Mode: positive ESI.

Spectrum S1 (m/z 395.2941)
81.070   24 (C6H9+)
95.085   42 (C7H11+)
109.101   37 (C8H13+)
133.101   18
145.101   16 (C11H13+)
151.148   22 (C11H19+)
183.117   41 (C14H15+)
185.132   24 (C14H17+)
243.138   100 (C16H19O2+)
395.295   77 (precursor)
Annotation: The ion is C27H39O2+. Estimated probability 1.00. Retention time: 5.8 min.

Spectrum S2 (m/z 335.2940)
67.055   56 (C5H7+)
69.070   19 (C5H9+)
81.070   89 (C6H9+)
83.086   17 (C6H11+)
89.060   20
95.085   100 (C7H11+)
109.101   67 (C8H13+)
121.101   16
123.117   30
335.294   48 (precursor)
Annotation: The ion is C22H39O2+. Estimated probability 1.00. Retention time: 6.3 min.

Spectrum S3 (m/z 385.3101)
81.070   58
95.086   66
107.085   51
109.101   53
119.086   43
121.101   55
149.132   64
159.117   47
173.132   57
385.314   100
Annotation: Unassigned. Retention time: 5.9 min.

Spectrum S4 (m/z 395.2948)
81.070   26 (C6H9+)
93.070   22 (C7H9+)
95.085   40 (C7H11+)
107.085   32 (C8H11+)
109.101   37 (C8H13+)
121.101   26
123.117   24
135.117   25
149.132   75 (C11H17+)
395.295   100 (precursor)
Annotation: The ion is C27H39O2+. Estimated probability 1.00. Retention time: 6.2 min.

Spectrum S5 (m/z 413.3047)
81.070   53 (C6H9+)
95.086   74 (C7H11+)
107.085   29 (C8H11+)
109.101   54 (C8H13+)
121.101   28
123.117   31
135.117   26
149.132   33 (C11H17+)
159.080   31 (C11H11O+)
413.305   100 (precursor)
Annotation: The ion is C27H41O3+. Estimated probability 1.00. Retention time: 5.8 min.

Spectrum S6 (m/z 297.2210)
81.070   15 (C6H9+)
93.070   16 (C7H9+)
95.085   14 (C7H11+)
121.101   14
135.080   28 (C9H11O+)
145.101   13 (C11H13+)
147.117   17 (C11H15+)
159.117   12 (C12H15+)
279.211   21 (C21H27+ (loss of H2O))
297.221   100 (precursor)
Annotation: The ion is C21H29O+. Estimated probability 1.00. Retention time: 6.0 min.

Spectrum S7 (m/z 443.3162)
81.070   51 (C6H9+)
95.085   100 (C7H11+)
109.101   81 (C8H13+)
121.101   47
189.127   59 (C13H17O+)
201.127   56 (C14H17O+)
339.268   48 (C24H35O+)
365.283   82 (C26H37O+ (loss of C2H6O3))
383.294   54 (C26H39O2+ (loss of C2H4O2))
443.316   59 (precursor)
Annotation: The ion is C28H43O4+. Estimated probability 1.00. Retention time: 6.3 min.

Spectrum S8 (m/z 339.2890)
55.055   26 (C4H7+)
57.070   18 (C4H9+)
67.055   19 (C5H7+)
69.070   48 (C5H9+)
81.070   33 (C6H9+)
83.086   38 (C6H11+)
95.085   41 (C7H11+)
97.101   27 (C7H13+)
109.101   20 (C8H13+)
339.290   100 (precursor)
Annotation: Ion C21H39O3+, likely [M+H-H2O]+ of C21H40O4; structure open. Estimated probability 0.98. Retention time: 5.8 min.

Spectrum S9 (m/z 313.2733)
57.034   34 (C3H5O+)
57.070   100 (C4H9+)
67.055   19 (C5H7+)
69.070   24 (C5H9+)
71.086   78 (C5H11+)
81.070   45 (C6H9+)
83.086   34 (C6H11+)
85.101   55 (C6H13+)
95.085   71 (C7H11+)
109.101   41 (C8H13+)
Annotation: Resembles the [M+H-H2O]+ spectrum of MG 12:0 (m/z 257.2111); the precursor differs by +C4H8. That gives C19H37O3+. Suggests C4H8 more (longer chain). The link is tentative. Retention time: 6.0 min.

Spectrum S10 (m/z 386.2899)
60.081   19 (C3H10N+)
67.055   14 (C5H7+)
81.070   20 (C6H9+)
83.086   28 (C6H11+)
85.028   15 (C4H5O2+)
95.085   75 (C7H11+)
109.101   69 (C8H13+)
165.164   29 (C12H21+)
183.174   26 (C12H23O+)
386.290   100 (precursor)
Annotation: The ion is C21H40NO5+. Estimated probability 1.00. Retention time: 5.8 min.

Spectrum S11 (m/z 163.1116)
93.070   24 (C7H9+ (loss of C4H6O))
95.049   28 (C6H7O+ (loss of C5H8))
105.070   13 (C8H9+ (loss of C3H6O))
107.049   19 (C7H7O+ (loss of C4H8))
107.085   18 (C8H11+ (loss of C3H4O))
121.065   99 (C8H9O+ (loss of C3H6))
133.101   11
135.117   17
145.101   31 (C11H13+ (loss of H2O))
163.112   100 (precursor)
Annotation: The ion is C11H15O+. Estimated probability 1.00. Retention time: 6.2 min.

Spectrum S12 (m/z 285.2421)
57.034   22 (C3H5O+)
57.070   62 (C4H9+)
67.055   11 (C5H7+)
69.070   16 (C5H9+)
71.086   51 (C5H11+)
81.070   20 (C6H9+)
85.101   29 (C6H13+)
95.086   35 (C7H11+)
109.101   18 (C8H13+)
285.242   100 (precursor)
Annotation: MG 14:0, C17H34O4, [M+H-H2O]+ (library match). Retention time: 5.9 min.

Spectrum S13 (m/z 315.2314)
81.070   23 (C6H9+)
93.070   20 (C7H9+)
95.085   21 (C7H11+)
105.070   18 (C8H9+)
111.080   20 (C7H11O+)
121.101   18
135.080   78 (C9H11O+)
161.132   25 (C12H17+)
297.221   21 (C21H29O+ (loss of H2O))
315.232   100 (precursor)
Annotation: Ion C21H31O2+, likely [M+H]+ of C21H30O2; structure open. Estimated probability 0.71. Retention time: 6.0 min.

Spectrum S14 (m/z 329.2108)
81.070   17 (C6H9+)
93.070   16 (C7H9+)
95.086   16 (C7H11+)
107.085   20 (C8H11+)
121.101   12
135.080   36 (C9H11O+)
149.096   17 (C10H13O+)
161.060   13 (C10H9O2+)
311.200   100 (C21H27O2+ (loss of H2O))
329.211   81 (precursor)
Annotation: The ion is C21H29O3+. Estimated probability 1.00. Retention time: 5.9 min.

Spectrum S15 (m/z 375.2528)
81.070   31 (C6H9+)
93.070   37 (C7H9+)
95.086   34 (C7H11+)
105.070   32 (C8H9+)
107.086   36 (C8H11+)
109.065   29 (C7H9O+)
119.086   27 (C9H11+)
133.101   31
135.080   100 (C9H11O+)
161.132   34 (C12H17+)
Annotation: The ion is C23H35O4+. Estimated probability 1.00. Retention time: 6.0 min.

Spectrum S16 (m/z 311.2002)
81.070   10 (C6H9+)
95.085   9 (C7H11+)
135.080   15 (C9H11O+)
147.080   15 (C10H11O+)
161.096   7 (C11H13O+)
173.096   7 (C12H13O+)
197.096   7 (C14H13O+)
283.205   9 (C20H27O+ (loss of CO))
293.190   10 (C21H25O+ (loss of H2O))
311.200   100 (precursor)
Annotation: The ion is C21H27O2+. Estimated probability 1.00. Retention time: 5.8 min.

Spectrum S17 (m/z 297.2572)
81.070   19 (C6H9+)
93.070   30 (C7H9+)
95.085   31 (C7H11+)
109.101   16 (C8H13+)
121.101   17
133.101   20
145.101   30 (C11H13+)
147.117   21 (C11H15+)
159.117   31 (C12H15+)
297.257   100 (precursor)
Annotation: The ion is C22H33+. Estimated probability 0.92. Retention time: 6.0 min.

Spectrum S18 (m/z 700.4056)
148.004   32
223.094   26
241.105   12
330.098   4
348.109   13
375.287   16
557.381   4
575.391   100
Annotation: Unassigned. Retention time: 6.2 min.

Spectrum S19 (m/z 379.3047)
57.070   23 (C4H9+)
71.086   28 (C5H11+)
83.086   6 (C6H11+)
85.101   26 (C6H13+)
89.060   100 (C4H9O2+)
95.086   5 (C7H11+)
133.086   35
177.112   5 (C8H17O4+)
239.149   5 (C10H23O6+)
379.301   21 (precursor)
Annotation: The ion is C20H43O6+. Estimated probability 1.00. Retention time: 6.3 min.

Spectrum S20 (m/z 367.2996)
81.070   18 (C6H9+)
95.086   27 (C7H11+)
107.085   18 (C8H11+)
109.101   19 (C8H13+)
171.117   22 (C13H15+)
177.164   22 (C13H21+)
215.143   22 (C15H19O+)
229.159   18 (C16H21O+)
349.289   19 (C26H37+ (loss of H2O))
367.300   100 (precursor)
Annotation: The ion is C26H39O+. Estimated probability 0.92. Retention time: 6.2 min.

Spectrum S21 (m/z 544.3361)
69.070   8 (C5H9+)
81.070   7 (C6H9+)
83.086   8 (C6H11+)
86.096   36 (C5H12N+)
95.085   9 (C7H11+)
97.101   5 (C7H13+)
146.982   100 (C2H5NaO4P+)
339.289   30 (C21H39O3+)
485.263   36 (C23H43NaO7P+ (loss of C3H9N))
544.336   11 (precursor)
Annotation: [M+Na]+ of LPC 18:1, C26H52NO7P. Estimated probability 0.90. Retention time: 6.3 min.

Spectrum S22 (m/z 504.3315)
81.072   11
95.087   21
109.103   16
243.211   14 (C18H27+)
298.144   25
312.159   14
393.278   13 (C27H37O2+)
450.300   100 (C29H40NO3+ (loss of 3 H2O))
468.310   47 (C29H42NO4+ (loss of 2 H2O))
504.331   29 (precursor)
Annotation: Ion C29H46NO6+, likely [M+H]+ of C29H45NO6; structure open. Estimated probability 0.92. Retention time: 5.9 min.

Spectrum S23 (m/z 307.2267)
71.086   7 (C5H11+)
81.070   9 (C6H9+)
93.070   6 (C7H9+)
95.086   10 (C7H11+)
107.086   6 (C8H11+)
109.065   20 (C7H9O+)
165.127   100 (C11H17O+)
251.164   10 (C15H23O3+ (loss of C4H8))
289.216   19 (C19H29O2+ (loss of H2O))
307.227   78 (precursor)
Annotation: The ion is C19H31O3+. Estimated probability 1.00. Retention time: 6.2 min.
Candidates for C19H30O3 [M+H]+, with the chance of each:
9-(3-methyl-5-pentylfuran-2-yl)non-8-enoic acid, CCCCCc1cc(C)c(C=CCCCCCCC(=O)O)o1: 0.17
something else: 0.83

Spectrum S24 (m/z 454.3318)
95.085   7 (C7H11+)
152.070   12 (C8H10NO2+)
166.086   8 (C9H12NO2+)
178.086   15 (C10H12NO2+)
180.102   16 (C10H14NO2+)
192.102   6 (C11H14NO2+)
205.195   10 (C15H25+)
234.112   15 (C13H16NO3+)
436.322   14 (C29H42NO2+ (loss of H2O))
454.332   100 (precursor)
Annotation: The ion is C29H44NO3+. Estimated probability 0.99. Retention time: 6.2 min.

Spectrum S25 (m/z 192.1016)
72.045   6 (C3H6NO+)
100.039   10 (C4H6NO2+ (loss of C7H8))
105.070   2 (C8H9+ (loss of C3H5NO2))
107.085   12 (C8H11+ (loss of C3H3NO2))
117.070   5 (C9H9+ (loss of C2H5NO2))
131.073   4 (C9H9N+•)
133.088   4
146.096   19 (C10H12N+ (loss of CH2O2))
164.037   3
192.102   100 (precursor)
Annotation: The ion is C11H14NO2+. Estimated probability 0.97. Retention time: 6.1 min.

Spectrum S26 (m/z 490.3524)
81.069   13 (C6H9+)
95.085   33 (C7H11+)
109.101   23 (C8H13+)
123.117   13
205.195   17 (C15H25+)
384.326   14 (C26H42NO+)
394.310   43 (C27H40NO+ (loss of C2H8O4))
412.321   100 (C27H42NO2+ (loss of C2H6O3))
430.331   54 (C27H44NO3+ (loss of C2H4O2))
490.353   81 (precursor)
Annotation: The ion is C29H48NO5+. Estimated probability 1.00. Retention time: 6.1 min.

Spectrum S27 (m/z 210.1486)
95.086   24 (C7H11+)
96.044   12 (C5H6NO+)
98.060   9 (C5H8NO+)
109.101   5 (C8H13+)
110.060   21 (C6H8NO+)
122.060   5 (C7H8NO+ (loss of C5H12O))
166.123   26 (C10H16NO+ (loss of C2H4O))
182.154   19 (C11H20NO+ (loss of CO))
192.138   19 (C12H18NO+ (loss of H2O))
210.149   100 (precursor)
Annotation: The ion is C12H20NO2+. Estimated probability 0.99. Retention time: 5.9 min.

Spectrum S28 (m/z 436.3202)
95.085   15 (C7H11+)
133.101   12
147.117   29 (C11H15+)
152.071   20 (C8H10NO2+)
159.117   13 (C12H15+)
166.086   38 (C9H12NO2+)
192.102   22 (C11H14NO2+)
271.242   60 (C20H31+)
297.258   16 (C22H33+)
436.321   100 (precursor)
Annotation: The ion is C29H42NO2+. May be an in-source fragment. Estimated probability 0.92. Retention time: 6.0 min.

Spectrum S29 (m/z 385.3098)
81.070   78 (C6H9+)
95.085   76 (C7H11+)
105.070   63 (C8H9+)
109.101   68 (C8H13+)
121.101   55
123.117   60
147.117   50 (C11H15+)
173.132   87 (C13H17+)
367.299   61 (C26H39O+ (loss of H2O))
385.310   100 (precursor)
Annotation: The ion is C26H41O2+. May be an in-source fragment. Estimated probability 1.00. Retention time: 6.3 min.

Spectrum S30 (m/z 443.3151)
81.070   50 (C6H9+)
95.086   100 (C7H11+)
107.085   45 (C8H11+)
109.101   84 (C8H13+)
119.085   46 (C9H11+)
135.117   51
149.132   54 (C11H17+)
201.127   48 (C14H17O+)
365.284   74 (C26H37O+ (loss of C2H6O3))
383.294   52 (C26H39O2+ (loss of C2H4O2))
Annotation: The ion is C28H43O4+. Estimated probability 1.00. Retention time: 5.8 min.

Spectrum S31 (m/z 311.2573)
67.055   38 (C5H7+)
69.070   68 (C5H9+)
81.070   80 (C6H9+)
83.086   61 (C6H11+)
93.070   43 (C7H9+)
95.085   67 (C7H11+)
97.101   37 (C7H13+)
121.101   44
135.080   100 (C9H11O+)
311.257   95 (precursor)
Annotation: The ion is C19H35O3+. Estimated probability 0.92. Retention time: 5.9 min.

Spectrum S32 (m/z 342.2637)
60.081   12 (C3H10N+)
85.028   100 (C4H5O2+)
163.148   5 (C12H19+)
283.190   7 (C16H27O4+ (loss of C3H9N))
342.264   36 (precursor)
Annotation: [M+H]+ of CAR 12:1, C19H35NO4 (rule-based lipid annotation). Retention time: 5.8 min.

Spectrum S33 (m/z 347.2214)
81.070   11 (C6H9+)
95.085   11 (C7H11+)
107.085   14 (C8H11+)
125.060   12 (C7H9O2+)
135.080   100 (C9H11O+)
145.101   23 (C11H13+)
153.091   12 (C9H13O2+)
311.200   14 (C21H27O2+ (loss of 2 H2O))
329.211   23 (C21H29O3+ (loss of H2O))
347.219   12 (precursor)
Annotation: The ion is C21H31O4+. Estimated probability 1.00. Retention time: 6.1 min.

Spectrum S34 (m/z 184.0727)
60.081   12 (C3H10N+)
86.096   57 (C5H12N+ (loss of H3PO4))
125.000   38 (C2H6O4P+ (loss of C3H9N))
184.073   100 (precursor)
Annotation: The ion is C5H15NO4P+. Estimated probability 1.00. Retention time: 6.2 min.

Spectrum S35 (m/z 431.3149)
81.070   64 (C6H9+)
95.085   97 (C7H11+)
107.086   51 (C8H11+)
109.101   72 (C8H13+)
123.117   55
133.101   51
163.148   44 (C12H19+)
177.164   49
413.304   95 (C27H41O3+ (loss of H2O))
431.318   100 (precursor)
Annotation: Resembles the [M+H-H2O]+ spectrum of Deoxycholic acid (CC(CCC(=O)O)C1CCC2C3CCC4CC(O)CCC4(C)C3CC(O)C12C, m/z 375.2894); the precursor differs by +C3H4O. Ion formula C27H43O4+. The link is tentative. Retention time: 6.1 min.

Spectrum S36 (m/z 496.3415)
95.085   26 (C7H11+)
140.071   38 (C7H10NO2+)
152.071   34 (C8H10NO2+)
166.086   62 (C9H12NO2+)
184.073   66 (C9H12O4+•)
205.195   24 (C15H25+)
271.242   31 (C20H31+)
436.320   100 (C29H42NO2+ (loss of C2H4O2))
454.331   71 (C29H44NO3+ (loss of C2H2O))
496.342   92 (precursor)
Annotation: C31H46NO4+ fits the precursor and fragments; [M+H]+ of C31H45NO4. Structure not assigned. Retention time: 6.1 min.

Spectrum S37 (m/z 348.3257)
58.066   16 (C3H8N+)
91.054   46 (C7H7+)
240.269   3 (C16H34N+)
256.263   25 (C16H34NO+ (loss of C7H8))
348.326   100 (precursor)
Annotation: The ion is C23H42NO+. Estimated probability 1.00. Retention time: 5.9 min.

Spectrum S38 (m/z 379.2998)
81.070   15 (C6H9+)
95.085   22 (C7H11+)
109.101   16 (C8H13+)
145.101   16 (C11H13+)
183.117   21 (C14H15+)
185.133   13 (C14H17+)
227.143   25 (C16H19O+)
295.242   13 (C22H31+ (loss of C5H8O))
335.273   20 (C25H35+ (loss of C2H4O))
379.299   100 (precursor)
Annotation: The ion is C27H39O+. Estimated probability 0.90. Retention time: 6.0 min.

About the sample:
Source given for the study: environmental samples
MS platform: Q Exactive
Method: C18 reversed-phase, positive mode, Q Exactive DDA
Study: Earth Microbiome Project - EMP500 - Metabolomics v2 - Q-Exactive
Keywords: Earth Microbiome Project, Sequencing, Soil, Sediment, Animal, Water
